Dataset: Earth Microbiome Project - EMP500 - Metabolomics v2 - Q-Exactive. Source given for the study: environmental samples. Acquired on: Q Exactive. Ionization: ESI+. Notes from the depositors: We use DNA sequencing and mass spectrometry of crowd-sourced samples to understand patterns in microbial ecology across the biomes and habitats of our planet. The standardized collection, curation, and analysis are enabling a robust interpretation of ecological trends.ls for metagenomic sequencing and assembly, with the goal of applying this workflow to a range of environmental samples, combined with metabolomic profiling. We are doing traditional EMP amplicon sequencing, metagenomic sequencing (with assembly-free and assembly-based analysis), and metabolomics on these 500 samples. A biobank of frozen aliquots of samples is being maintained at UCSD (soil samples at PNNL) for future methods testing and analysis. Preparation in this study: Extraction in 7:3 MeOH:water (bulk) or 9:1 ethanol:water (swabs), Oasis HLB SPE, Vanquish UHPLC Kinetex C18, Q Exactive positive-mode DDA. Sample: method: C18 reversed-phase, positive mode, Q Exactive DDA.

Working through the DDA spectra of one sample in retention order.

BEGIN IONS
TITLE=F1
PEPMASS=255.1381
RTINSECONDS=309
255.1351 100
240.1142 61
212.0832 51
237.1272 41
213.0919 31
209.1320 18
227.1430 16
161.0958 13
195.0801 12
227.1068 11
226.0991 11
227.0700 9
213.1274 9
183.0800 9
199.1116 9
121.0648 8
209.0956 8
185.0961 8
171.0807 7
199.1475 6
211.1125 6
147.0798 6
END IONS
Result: Unassigned.

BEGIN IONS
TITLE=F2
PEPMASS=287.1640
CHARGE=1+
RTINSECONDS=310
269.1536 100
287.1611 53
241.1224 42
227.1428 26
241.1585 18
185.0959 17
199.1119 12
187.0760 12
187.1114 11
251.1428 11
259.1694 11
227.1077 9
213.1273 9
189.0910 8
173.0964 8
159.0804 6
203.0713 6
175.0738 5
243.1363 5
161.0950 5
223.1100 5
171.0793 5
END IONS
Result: Unknown.

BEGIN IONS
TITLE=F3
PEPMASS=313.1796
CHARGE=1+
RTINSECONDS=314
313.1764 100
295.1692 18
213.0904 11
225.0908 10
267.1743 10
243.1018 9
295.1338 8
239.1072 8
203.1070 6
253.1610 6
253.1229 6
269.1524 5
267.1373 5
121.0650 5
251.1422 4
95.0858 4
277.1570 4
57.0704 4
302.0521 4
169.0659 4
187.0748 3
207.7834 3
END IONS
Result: Not annotated.

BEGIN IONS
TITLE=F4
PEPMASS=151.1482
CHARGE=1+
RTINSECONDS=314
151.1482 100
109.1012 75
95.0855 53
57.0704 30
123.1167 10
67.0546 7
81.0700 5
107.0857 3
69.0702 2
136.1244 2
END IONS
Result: Composition C11H19+; not identified further.
Peak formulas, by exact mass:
- m/z 57.0704 C4H9+ loss of C7H10
- m/z 67.0546 C5H7+ loss of C6H12
- m/z 81.0700 C6H9+ loss of C5H10
- m/z 95.0855 C7H11+ loss of C4H8
- m/z 109.1012 C8H13+ loss of C3H6
- m/z 123.1167 C9H15+ loss of C2H4
- m/z 151.1482 C11H19+ (precursor)

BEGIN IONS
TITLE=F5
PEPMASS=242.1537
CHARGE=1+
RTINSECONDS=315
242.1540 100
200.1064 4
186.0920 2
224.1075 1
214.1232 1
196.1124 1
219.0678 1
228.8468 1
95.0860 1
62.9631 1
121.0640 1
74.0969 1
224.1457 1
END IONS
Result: Composition C16H20NO+; not identified further.
Peak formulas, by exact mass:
- m/z 74.0969 C4H12N+
- m/z 95.0860 C7H11+
- m/z 121.0640 C8H9O+
- m/z 186.0920 C12H12NO+ loss of C4H8
- m/z 196.1124 C14H14N+ loss of C2H6O
- m/z 200.1064 C13H14NO+ loss of C3H6
- m/z 214.1232 C14H16NO+ loss of C2H4
- m/z 242.1540 C16H20NO+ (precursor)

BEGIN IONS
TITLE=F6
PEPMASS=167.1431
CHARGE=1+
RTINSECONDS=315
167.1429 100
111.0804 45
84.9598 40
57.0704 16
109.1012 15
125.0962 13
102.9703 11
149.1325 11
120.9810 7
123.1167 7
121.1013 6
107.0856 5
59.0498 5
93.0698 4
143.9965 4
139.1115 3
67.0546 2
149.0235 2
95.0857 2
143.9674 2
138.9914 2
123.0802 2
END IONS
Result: Ion C11H19O+, likely [M+H]+ of C11H18O; structure open.
Peak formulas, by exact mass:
- m/z 57.0704 C4H9+
- m/z 59.0498 C3H7O+
- m/z 67.0546 C5H7+
- m/z 93.0698 C7H9+ loss of C4H10O
- m/z 107.0856 C8H11+ loss of C3H8O
- m/z 109.1012 C8H13+ loss of C3H6O
- m/z 111.0804 C7H11O+ loss of C4H8
- m/z 121.1013 C9H13+ loss of C2H6O
- m/z 123.1167 C9H15+ loss of C2H4O
- m/z 125.0962 C8H13O+ loss of C3H6
- m/z 139.1115 C9H15O+ loss of C2H4
- m/z 149.1325 C11H17+ loss of H2O
- m/z 167.1429 C11H19O+ (precursor)

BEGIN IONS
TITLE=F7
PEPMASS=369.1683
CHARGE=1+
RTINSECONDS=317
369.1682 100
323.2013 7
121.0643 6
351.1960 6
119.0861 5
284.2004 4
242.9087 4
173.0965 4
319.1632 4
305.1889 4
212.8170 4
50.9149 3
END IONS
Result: Unassigned.

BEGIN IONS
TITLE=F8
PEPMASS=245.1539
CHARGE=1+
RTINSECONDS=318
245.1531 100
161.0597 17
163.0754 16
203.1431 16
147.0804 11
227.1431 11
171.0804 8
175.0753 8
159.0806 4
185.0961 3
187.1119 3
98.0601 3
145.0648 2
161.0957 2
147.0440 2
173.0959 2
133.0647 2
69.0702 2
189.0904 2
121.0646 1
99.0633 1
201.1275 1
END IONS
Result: Composition C16H21O2+; not identified further.
Peak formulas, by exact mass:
- m/z 69.0702 C5H9+
- m/z 121.0646 C8H9O+
- m/z 133.0647 C9H9O+
- m/z 145.0648 C10H9O+
- m/z 147.0440 C9H7O2+ loss of C7H14
- m/z 147.0804 C10H11O+ loss of C6H10O
- m/z 159.0806 C11H11O+ loss of C5H10O
- m/z 161.0597 C10H9O2+ loss of C6H12
- m/z 161.0957 C11H13O+ loss of C5H8O
- m/z 163.0754 C10H11O2+ loss of C6H10
- m/z 171.0804 C12H11O+ loss of C4H10O
- m/z 173.0959 C12H13O+ loss of C4H8O
- m/z 175.0753 C11H11O2+ loss of C5H10
- m/z 185.0961 C13H13O+ loss of C3H8O
- m/z 187.1119 C13H15O+ loss of C3H6O
- m/z 189.0904 C12H13O2+ loss of C4H8
- m/z 201.1275 C14H17O+ loss of C2H4O
- m/z 203.1431 C14H19O+ loss of C2H2O
- m/z 227.1431 C16H19O+ loss of H2O
- m/z 245.1531 C16H21O2+ (precursor)

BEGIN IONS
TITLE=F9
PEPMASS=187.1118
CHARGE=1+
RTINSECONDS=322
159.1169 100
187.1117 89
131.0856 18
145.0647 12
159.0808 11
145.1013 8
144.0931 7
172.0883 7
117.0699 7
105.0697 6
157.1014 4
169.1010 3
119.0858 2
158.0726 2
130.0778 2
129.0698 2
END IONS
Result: Composition C13H15O+; not identified further.
Peak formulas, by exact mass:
- m/z 105.0697 C8H9+ loss of C5H6O
- m/z 117.0699 C9H9+ loss of C4H6O
- m/z 131.0856 C10H11+ loss of C3H4O
- m/z 145.0647 C10H9O+ loss of C3H6
- m/z 145.1013 C11H13+ loss of C2H2O
- m/z 159.0808 C11H11O+ loss of C2H4
- m/z 159.1169 C12H15+ loss of CO
- m/z 187.1117 C13H15O+ (precursor)

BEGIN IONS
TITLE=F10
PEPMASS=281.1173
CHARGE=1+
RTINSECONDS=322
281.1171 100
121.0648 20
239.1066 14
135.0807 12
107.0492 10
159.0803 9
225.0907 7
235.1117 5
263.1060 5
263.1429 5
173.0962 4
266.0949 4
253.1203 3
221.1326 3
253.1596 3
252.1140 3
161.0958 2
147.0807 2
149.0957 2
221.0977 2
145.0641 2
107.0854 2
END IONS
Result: Composition C18H17O3+; not identified further.
Peak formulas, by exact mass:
- m/z 107.0492 C7H7O+
- m/z 107.0854 C8H11+
- m/z 121.0648 C8H9O+
- m/z 135.0807 C9H11O+
- m/z 145.0641 C10H9O+
- m/z 147.0807 C10H11O+
- m/z 149.0957 C10H13O+
- m/z 159.0803 C11H11O+
- m/z 161.0958 C11H13O+
- m/z 173.0962 C12H13O+
- m/z 225.0907 C15H13O2+ loss of C3H4O
- m/z 235.1117 C17H15O+ loss of CH2O2
- m/z 239.1066 C16H15O2+ loss of C2H2O
- m/z 252.1140 C17H16O2+•
- m/z 263.1060 C18H15O2+ loss of H2O
- m/z 281.1171 C18H17O3+ (precursor)

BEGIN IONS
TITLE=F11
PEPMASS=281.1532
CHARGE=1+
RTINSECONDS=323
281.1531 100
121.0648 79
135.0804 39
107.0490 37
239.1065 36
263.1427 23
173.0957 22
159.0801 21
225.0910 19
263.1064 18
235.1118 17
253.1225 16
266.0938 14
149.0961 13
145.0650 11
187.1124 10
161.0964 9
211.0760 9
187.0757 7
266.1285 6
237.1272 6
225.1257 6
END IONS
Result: Best ion formula, uncertain: C19H21O2+.
Peak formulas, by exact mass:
- m/z 107.0490 C7H7O+
- m/z 121.0648 C8H9O+
- m/z 135.0804 C9H11O+
- m/z 145.0650 C10H9O+
- m/z 149.0961 C10H13O+
- m/z 159.0801 C11H11O+
- m/z 161.0964 C11H13O+
- m/z 173.0957 C12H13O+
- m/z 187.0757 C12H11O2+ loss of C7H10
- m/z 187.1124 C13H15O+ loss of C6H6O
- m/z 211.0760 C14H11O2+ loss of C5H10
- m/z 225.0910 C15H13O2+ loss of C4H8
- m/z 235.1118 C17H15O+ loss of C2H6O
- m/z 237.1272 C17H17O+ loss of C2H4O
- m/z 239.1065 C16H15O2+ loss of C3H6
- m/z 253.1225 C17H17O2+ loss of C2H4
- m/z 263.1427 C19H19O+ loss of H2O
- m/z 281.1531 C19H21O2+ (precursor)

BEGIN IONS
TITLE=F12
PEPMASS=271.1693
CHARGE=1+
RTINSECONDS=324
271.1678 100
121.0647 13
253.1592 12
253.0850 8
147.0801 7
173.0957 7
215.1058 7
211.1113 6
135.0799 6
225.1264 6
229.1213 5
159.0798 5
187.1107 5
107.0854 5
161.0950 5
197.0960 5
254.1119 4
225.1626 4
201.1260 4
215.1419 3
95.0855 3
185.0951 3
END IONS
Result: Composition C18H23O2+; not identified further.
Peak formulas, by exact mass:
- m/z 95.0855 C7H11+
- m/z 107.0854 C8H11+
- m/z 121.0647 C8H9O+
- m/z 135.0799 C9H11O+
- m/z 147.0801 C10H11O+
- m/z 159.0798 C11H11O+
- m/z 173.0957 C12H13O+ loss of C6H10O
- m/z 185.0951 C13H13O+ loss of C5H10O
- m/z 197.0960 C14H13O+ loss of C4H10O
- m/z 211.1113 C15H15O+ loss of C3H8O
- m/z 215.1058 C14H15O2+ loss of C4H8
- m/z 225.1264 C16H17O+ loss of C2H6O
- m/z 253.1592 C18H21O+ loss of H2O
- m/z 271.1678 C18H23O2+ (precursor)

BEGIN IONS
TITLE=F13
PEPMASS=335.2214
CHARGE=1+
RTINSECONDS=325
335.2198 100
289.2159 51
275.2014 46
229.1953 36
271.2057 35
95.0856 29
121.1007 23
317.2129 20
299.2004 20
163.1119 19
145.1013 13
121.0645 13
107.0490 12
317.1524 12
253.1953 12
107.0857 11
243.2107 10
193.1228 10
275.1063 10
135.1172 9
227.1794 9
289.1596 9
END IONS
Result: Composition C20H31O4+; not identified further.
Peak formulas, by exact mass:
- m/z 95.0856 C7H11+
- m/z 107.0490 C7H7O+
- m/z 107.0857 C8H11+
- m/z 121.0645 C8H9O+
- m/z 121.1007 C9H13+
- m/z 135.1172 C10H15+
- m/z 145.1013 C11H13+
- m/z 163.1119 C11H15O+
- m/z 193.1228 C12H17O2+
- m/z 227.1794 C17H23+
- m/z 229.1953 C17H25+
- m/z 243.2107 C18H27+ loss of C2H4O4
- m/z 253.1953 C19H25+ loss of CH6O4
- m/z 271.2057 C19H27O+ loss of CH2O2 + H2O
- m/z 275.2014 C18H27O2+ loss of C2H4O2
- m/z 289.2159 C19H29O2+ loss of CH2O2
- m/z 299.2004 C20H27O2+ loss of 2 H2O
- m/z 335.2198 C20H31O4+ (precursor)

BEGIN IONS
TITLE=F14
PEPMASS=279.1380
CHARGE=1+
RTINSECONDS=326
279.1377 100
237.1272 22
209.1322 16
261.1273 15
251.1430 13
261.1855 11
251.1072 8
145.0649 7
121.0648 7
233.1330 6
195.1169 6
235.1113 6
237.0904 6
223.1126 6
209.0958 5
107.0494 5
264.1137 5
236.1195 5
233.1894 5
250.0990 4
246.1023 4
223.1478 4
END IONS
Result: Composition C19H19O2+; not identified further.
Peak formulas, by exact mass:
- m/z 107.0494 C7H7O+
- m/z 121.0648 C8H9O+
- m/z 145.0649 C10H9O+
- m/z 195.1169 C15H15+ loss of C4H4O2
- m/z 209.0958 C15H13O+ loss of C4H6O
- m/z 209.1322 C16H17+ loss of C3H2O2
- m/z 223.1126 C16H15O+ loss of C3H4O
- m/z 223.1478 C17H19+ loss of C2O2
- m/z 233.1330 C18H17+ loss of CH2O2
- m/z 235.1113 C17H15O+ loss of C2H4O
- m/z 236.1195 C17H16O+•
- m/z 237.0904 C16H13O2+ loss of C3H6
- m/z 237.1272 C17H17O+ loss of C2H2O
- m/z 250.0990 C17H14O2+•
- m/z 251.1072 C17H15O2+ loss of C2H4
- m/z 251.1430 C18H19O+ loss of CO
- m/z 261.1273 C19H17O+ loss of H2O
- m/z 264.1137 C18H16O2+•
- m/z 279.1377 C19H19O2+ (precursor)

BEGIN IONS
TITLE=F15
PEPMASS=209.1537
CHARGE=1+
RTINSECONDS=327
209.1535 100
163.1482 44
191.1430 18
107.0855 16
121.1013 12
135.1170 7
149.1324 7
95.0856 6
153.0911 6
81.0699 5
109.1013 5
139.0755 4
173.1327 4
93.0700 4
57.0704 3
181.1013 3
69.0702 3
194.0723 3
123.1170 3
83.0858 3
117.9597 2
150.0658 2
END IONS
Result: Composition C13H21O2+; not identified further.
Peak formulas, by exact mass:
- m/z 57.0704 C4H9+
- m/z 69.0702 C5H9+
- m/z 81.0699 C6H9+
- m/z 83.0858 C6H11+
- m/z 93.0700 C7H9+
- m/z 95.0856 C7H11+
- m/z 107.0855 C8H11+
- m/z 109.1013 C8H13+
- m/z 121.1013 C9H13+ loss of C4H8O2
- m/z 123.1170 C9H15+ loss of C4H6O2
- m/z 135.1170 C10H15+ loss of C3H6O2
- m/z 139.0755 C8H11O2+ loss of C5H10
- m/z 149.1324 C11H17+ loss of C2H4O2
- m/z 153.0911 C9H13O2+ loss of C4H8
- m/z 163.1482 C12H19+ loss of CH2O2
- m/z 173.1327 C13H17+ loss of 2 H2O
- m/z 191.1430 C13H19O+ loss of H2O
- m/z 209.1535 C13H21O2+ (precursor)

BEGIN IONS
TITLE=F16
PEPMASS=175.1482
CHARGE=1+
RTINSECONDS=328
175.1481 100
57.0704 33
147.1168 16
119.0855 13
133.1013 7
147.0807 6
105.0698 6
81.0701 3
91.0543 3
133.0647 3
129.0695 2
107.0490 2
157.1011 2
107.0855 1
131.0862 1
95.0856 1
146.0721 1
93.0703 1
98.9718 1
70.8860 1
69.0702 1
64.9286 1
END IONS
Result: Composition C13H19+; not identified further.
Peak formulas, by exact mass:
- m/z 57.0704 C4H9+
- m/z 81.0701 C6H9+ loss of C7H10
- m/z 91.0543 C7H7+ loss of C6H12
- m/z 105.0698 C8H9+ loss of C5H10
- m/z 107.0855 C8H11+ loss of C5H8
- m/z 119.0855 C9H11+ loss of C4H8
- m/z 133.1013 C10H13+ loss of C3H6
- m/z 147.1168 C11H15+ loss of C2H4
- m/z 175.1481 C13H19+ (precursor)

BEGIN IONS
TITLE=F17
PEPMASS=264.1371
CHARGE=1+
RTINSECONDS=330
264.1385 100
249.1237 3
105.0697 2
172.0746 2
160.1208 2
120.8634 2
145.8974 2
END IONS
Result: Unassigned.

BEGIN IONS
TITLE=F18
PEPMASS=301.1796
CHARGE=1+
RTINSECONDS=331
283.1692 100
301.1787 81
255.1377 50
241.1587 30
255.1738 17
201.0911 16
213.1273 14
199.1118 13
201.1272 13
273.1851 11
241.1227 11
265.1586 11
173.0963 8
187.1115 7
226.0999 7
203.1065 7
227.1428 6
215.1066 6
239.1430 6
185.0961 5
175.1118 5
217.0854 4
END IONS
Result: Composition C19H25O3+; not identified further.
Peak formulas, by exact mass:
- m/z 173.0963 C12H13O+
- m/z 175.1118 C12H15O+
- m/z 185.0961 C13H13O+
- m/z 187.1115 C13H15O+
- m/z 199.1118 C14H15O+
- m/z 201.0911 C13H13O2+
- m/z 201.1272 C14H17O+
- m/z 203.1065 C13H15O2+ loss of C6H10O
- m/z 213.1273 C15H17O+ loss of C4H8O2
- m/z 215.1066 C14H15O2+ loss of C5H10O
- m/z 217.0854 C13H13O3+ loss of C6H12
- m/z 227.1428 C16H19O+ loss of C3H6O2
- m/z 239.1430 C17H19O+ loss of C2H6O2
- m/z 241.1227 C16H17O2+ loss of C3H8O
- m/z 241.1587 C17H21O+ loss of C2H4O2
- m/z 255.1377 C17H19O2+ loss of C2H6O
- m/z 255.1738 C18H23O+ loss of CH2O2
- m/z 265.1586 C19H21O+ loss of 2 H2O
- m/z 273.1851 C18H25O2+ loss of CO
- m/z 283.1692 C19H23O2+ loss of H2O
- m/z 301.1787 C19H25O3+ (precursor)

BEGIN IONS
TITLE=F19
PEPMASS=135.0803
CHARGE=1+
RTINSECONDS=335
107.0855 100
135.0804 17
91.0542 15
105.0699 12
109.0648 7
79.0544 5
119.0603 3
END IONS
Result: Composition C9H11O+; not identified further. Class: Benzene and substituted derivatives.
Peak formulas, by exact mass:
- m/z 79.0544 C6H7+ loss of C3H4O
- m/z 91.0542 C7H7+ loss of C2H4O
- m/z 105.0699 C8H9+ loss of CH2O
- m/z 107.0855 C8H11+ loss of CO
- m/z 109.0648 C7H9O+ loss of C2H2
- m/z 135.0804 C9H11O+ (precursor)

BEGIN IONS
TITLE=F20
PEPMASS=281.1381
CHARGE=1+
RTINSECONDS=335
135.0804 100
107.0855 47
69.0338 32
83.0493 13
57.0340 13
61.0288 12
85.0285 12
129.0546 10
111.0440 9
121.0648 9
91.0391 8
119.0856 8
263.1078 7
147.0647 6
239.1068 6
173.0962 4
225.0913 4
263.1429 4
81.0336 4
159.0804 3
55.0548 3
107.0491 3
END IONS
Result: Composition C15H21O5+; not identified further.
Peak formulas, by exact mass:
- m/z 57.0340 C3H5O+
- m/z 61.0288 C2H5O2+
- m/z 69.0338 C4H5O+
- m/z 83.0493 C5H7O+
- m/z 85.0285 C4H5O2+
- m/z 91.0391 C3H7O3+
- m/z 107.0855 C8H11+
- m/z 111.0440 C6H7O2+
- m/z 119.0856 C9H11+
- m/z 121.0648 C8H9O+
- m/z 129.0546 C6H9O3+
- m/z 135.0804 C9H11O+
- m/z 147.0647 C6H11O4+
- m/z 173.0962 C12H13O+
Ranked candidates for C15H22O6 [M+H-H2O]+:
- Cc1ccc(C2OC(CO)C(O)C(C(O)CO)O2)cc1C, p=0.27
- Cc1ccc(C2OCC(O)C(C(O)C(O)CO)O2)cc1C, p=0.09
- Cc1ccc(C2OCC(O)C(C(O)C(O)CO)O2)c(C)c1, p=0.07
- none of these, p=0.57

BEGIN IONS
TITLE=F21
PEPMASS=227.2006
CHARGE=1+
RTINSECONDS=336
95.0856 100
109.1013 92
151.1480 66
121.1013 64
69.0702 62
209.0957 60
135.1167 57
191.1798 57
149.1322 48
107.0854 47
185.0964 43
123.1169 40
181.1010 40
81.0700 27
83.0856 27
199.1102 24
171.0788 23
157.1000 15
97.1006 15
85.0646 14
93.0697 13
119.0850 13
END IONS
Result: Ion C14H27O2+, likely [M+H]+ of C14H26O2; structure open.
Peak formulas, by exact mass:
- m/z 69.0702 C5H9+
- m/z 81.0700 C6H9+
- m/z 83.0856 C6H11+
- m/z 85.0646 C5H9O+
- m/z 93.0697 C7H9+
- m/z 95.0856 C7H11+
- m/z 97.1006 C7H13+
- m/z 107.0854 C8H11+
- m/z 109.1013 C8H13+
- m/z 119.0850 C9H11+
- m/z 121.1013 C9H13+
- m/z 123.1169 C9H15+
- m/z 149.1322 C11H17+ loss of C3H10O2
- m/z 151.1480 C11H19+ loss of C3H8O2
- m/z 191.1798 C14H23+ loss of 2 H2O

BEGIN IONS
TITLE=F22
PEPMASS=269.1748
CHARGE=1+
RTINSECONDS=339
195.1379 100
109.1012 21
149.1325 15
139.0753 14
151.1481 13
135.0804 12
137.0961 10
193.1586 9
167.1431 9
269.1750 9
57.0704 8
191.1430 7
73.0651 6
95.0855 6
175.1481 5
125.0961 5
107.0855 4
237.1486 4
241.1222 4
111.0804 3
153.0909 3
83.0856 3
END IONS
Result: Ion C15H25O4+, likely [M+H]+ of C15H24O4; structure open.
Peak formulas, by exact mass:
- m/z 57.0704 C4H9+
- m/z 73.0651 C4H9O+
- m/z 95.0855 C7H11+
- m/z 107.0855 C8H11+
- m/z 109.1012 C8H13+
- m/z 125.0961 C8H13O+
- m/z 135.0804 C9H11O+
- m/z 137.0961 C9H13O+
- m/z 139.0753 C8H11O2+
- m/z 149.1325 C11H17+
- m/z 151.1481 C11H19+
- m/z 167.1431 C11H19O+
- m/z 175.1481 C13H19+ loss of C2H6O4
- m/z 191.1430 C13H19O+ loss of C2H6O3
- m/z 193.1586 C13H21O+ loss of C2H4O3
- m/z 195.1379 C12H19O2+ loss of C3H6O2
- m/z 237.1486 C14H21O3+ loss of CH4O
- m/z 269.1750 C15H25O4+ (precursor)

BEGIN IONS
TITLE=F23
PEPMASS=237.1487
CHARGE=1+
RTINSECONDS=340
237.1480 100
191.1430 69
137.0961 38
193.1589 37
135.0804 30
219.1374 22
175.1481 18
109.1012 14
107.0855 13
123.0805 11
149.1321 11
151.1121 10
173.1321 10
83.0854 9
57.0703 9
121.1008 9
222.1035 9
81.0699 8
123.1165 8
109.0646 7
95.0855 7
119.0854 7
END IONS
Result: Composition C14H21O3+; not identified further.
Peak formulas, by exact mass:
- m/z 57.0703 C4H9+
- m/z 81.0699 C6H9+
- m/z 83.0854 C6H11+
- m/z 95.0855 C7H11+
- m/z 107.0855 C8H11+
- m/z 109.0646 C7H9O+
- m/z 109.1012 C8H13+
- m/z 119.0854 C9H11+
- m/z 121.1008 C9H13+
- m/z 123.0805 C8H11O+
- m/z 123.1165 C9H15+
- m/z 135.0804 C9H11O+
- m/z 137.0961 C9H13O+
- m/z 149.1321 C11H17+ loss of C3H4O3
- m/z 151.1121 C10H15O+ loss of C4H6O2
- m/z 173.1321 C13H17+ loss of CH2O2 + H2O
- m/z 175.1481 C13H19+ loss of CH2O3
- m/z 191.1430 C13H19O+ loss of CH2O2
- m/z 193.1589 C13H21O+ loss of CO2
- m/z 219.1374 C14H19O2+ loss of H2O
- m/z 237.1480 C14H21O3+ (precursor)

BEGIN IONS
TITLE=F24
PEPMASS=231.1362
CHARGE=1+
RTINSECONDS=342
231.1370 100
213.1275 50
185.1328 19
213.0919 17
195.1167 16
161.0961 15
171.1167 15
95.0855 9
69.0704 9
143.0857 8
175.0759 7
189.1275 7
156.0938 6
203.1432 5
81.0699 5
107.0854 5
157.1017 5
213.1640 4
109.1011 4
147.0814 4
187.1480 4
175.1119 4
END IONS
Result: Composition C15H19O2+; not identified further.
Peak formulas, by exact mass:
- m/z 69.0704 C5H9+
- m/z 81.0699 C6H9+
- m/z 95.0855 C7H11+
- m/z 107.0854 C8H11+
- m/z 109.1011 C8H13+
- m/z 143.0857 C11H11+ loss of C4H8O2
- m/z 147.0814 C10H11O+ loss of C5H8O
- m/z 156.0938 C12H12+•
- m/z 157.1017 C12H13+ loss of C3H6O2
- m/z 161.0961 C11H13O+ loss of C4H6O
- m/z 171.1167 C13H15+ loss of C2H4O2
- m/z 175.0759 C11H11O2+ loss of C4H8
- m/z 175.1119 C12H15O+ loss of C3H4O
- m/z 185.1328 C14H17+ loss of CH2O2
- m/z 187.1480 C14H19+ loss of CO2
- m/z 189.1275 C13H17O+ loss of C2H2O
- m/z 195.1167 C15H15+ loss of 2 H2O
- m/z 203.1432 C14H19O+ loss of CO
- m/z 213.1275 C15H17O+ loss of H2O
- m/z 231.1370 C15H19O2+ (precursor)

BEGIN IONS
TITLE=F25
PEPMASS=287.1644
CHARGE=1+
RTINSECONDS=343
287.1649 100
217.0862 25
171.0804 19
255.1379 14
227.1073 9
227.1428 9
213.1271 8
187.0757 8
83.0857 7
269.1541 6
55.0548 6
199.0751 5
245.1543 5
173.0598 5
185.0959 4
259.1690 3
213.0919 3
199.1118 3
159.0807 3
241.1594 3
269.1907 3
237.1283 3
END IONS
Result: Composition C18H23O3+; not identified further.
Peak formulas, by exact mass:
- m/z 55.0548 C4H7+
- m/z 83.0857 C6H11+
- m/z 159.0807 C11H11O+
- m/z 171.0804 C12H11O+
- m/z 173.0598 C11H9O2+
- m/z 185.0959 C13H13O+
- m/z 187.0757 C12H11O2+
- m/z 199.0751 C13H11O2+ loss of C5H12O
- m/z 199.1118 C14H15O+ loss of C4H8O2
- m/z 213.0919 C14H13O2+ loss of C4H10O
- m/z 213.1271 C15H17O+ loss of C3H6O2
- m/z 217.0862 C13H13O3+ loss of C5H10
- m/z 227.1073 C15H15O2+ loss of C3H8O
- m/z 227.1428 C16H19O+ loss of C2H4O2
- m/z 237.1283 C17H17O+ loss of CH6O2
- m/z 241.1594 C17H21O+ loss of CH2O2
- m/z 245.1543 C16H21O2+ loss of C2H2O
- m/z 255.1379 C17H19O2+ loss of CH4O
- m/z 259.1690 C17H23O2+ loss of CO
- m/z 269.1541 C18H21O2+ loss of H2O
- m/z 287.1649 C18H23O3+ (precursor)
